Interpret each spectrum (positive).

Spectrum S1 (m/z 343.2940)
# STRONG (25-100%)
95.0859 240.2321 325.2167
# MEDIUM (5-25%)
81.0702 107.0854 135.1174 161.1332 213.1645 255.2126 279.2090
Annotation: The ion is C19H39N2O3+. Class: Carboxylic acids and derivatives. Eluted at 5.0 min.
Fragment ions: 81.0702 = C6H9+; 95.0859 = C7H11+; 107.0854 = C8H11+; 135.1174 = C10H15+; 161.1332 = C12H17+; 240.2321 = C15H30NO+

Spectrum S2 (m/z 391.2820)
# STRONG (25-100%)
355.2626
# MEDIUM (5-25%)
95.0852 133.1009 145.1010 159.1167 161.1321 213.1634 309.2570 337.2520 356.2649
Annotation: cholic acid, C24H40O5, [M+H-H2O]+, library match (level 2). SMILES CC(CCC(=O)O)C1CCC2C3C(O)CC4CC(O)CCC4(C)C3CC(O)C12C The isomer 1,3,12-Trihydroxycholan-24-oic acid (CC(CCC(=O)O)C1CCC2C3CCC4CC(O)CC(O)C4(C)C3CC(O)C12C) fits about as well. Class: Steroids and steroid derivatives. Eluted at 5.0 min.
Fragment ions: 95.0852 = C7H11+; 133.1009 = C10H13+; 145.1010 = C11H13+; 159.1167 = C12H15+; 161.1321 = C12H17+; 213.1634 = C16H21+; 309.2570 = C23H33+ (loss of CH6O4); 337.2520 = C24H33O+ (loss of 3 H2O); 355.2626 = C24H35O2+ (loss of 2 H2O)

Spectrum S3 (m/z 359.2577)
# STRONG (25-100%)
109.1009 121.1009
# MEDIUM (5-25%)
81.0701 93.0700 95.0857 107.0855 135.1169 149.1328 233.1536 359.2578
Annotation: The ion is C23H35O3+. Class: Steroids and steroid derivatives. Eluted at 6.6 min.
Fragment ions: 81.0701 = C6H9+; 93.0700 = C7H9+; 95.0857 = C7H11+; 107.0855 = C8H11+; 109.1009 = C8H13+; 121.1009 = C9H13+; 135.1169 = C10H15+; 149.1328 = C11H17+; 233.1536 = C15H21O2+; 359.2578 = C23H35O3+ (precursor)

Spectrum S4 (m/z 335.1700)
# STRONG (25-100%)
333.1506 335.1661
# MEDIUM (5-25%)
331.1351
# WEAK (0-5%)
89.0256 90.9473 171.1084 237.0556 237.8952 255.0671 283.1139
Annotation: No annotation. Eluted at 7.9 min.

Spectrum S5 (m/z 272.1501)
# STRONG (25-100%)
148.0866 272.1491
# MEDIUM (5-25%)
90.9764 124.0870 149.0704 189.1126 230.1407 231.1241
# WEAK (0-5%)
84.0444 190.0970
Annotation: The ion is C14H18N5O+. This ion alone may not settle the call. Eluted at 11.8 min.
Fragment ions: 84.0444 = C4H6NO+; 124.0870 = C6H10N3+; 148.0866 = C8H10N3+; 149.0704 = C8H9N2O+; 189.1126 = C10H13N4+ (loss of C4H5NO); 190.0970 = C10H12N3O+ (loss of C4H6N2); 231.1241 = C12H15N4O+ (loss of C2H3N); 272.1491 = C14H18N5O+ (precursor)

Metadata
Organism or sample type: Mus musculus
Acquired on: Q Exactive
Latitude and longitude as deposited: 42.06 N, 87.67 W
Strain: C57BL/6N
Sleep: sleep deprivation
Time: necropsy
Method: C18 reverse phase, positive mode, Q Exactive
Extract: methanol-water (1:1)
Material: stool
Treatment: MV
Title: ONR Primary - Stool
Accession: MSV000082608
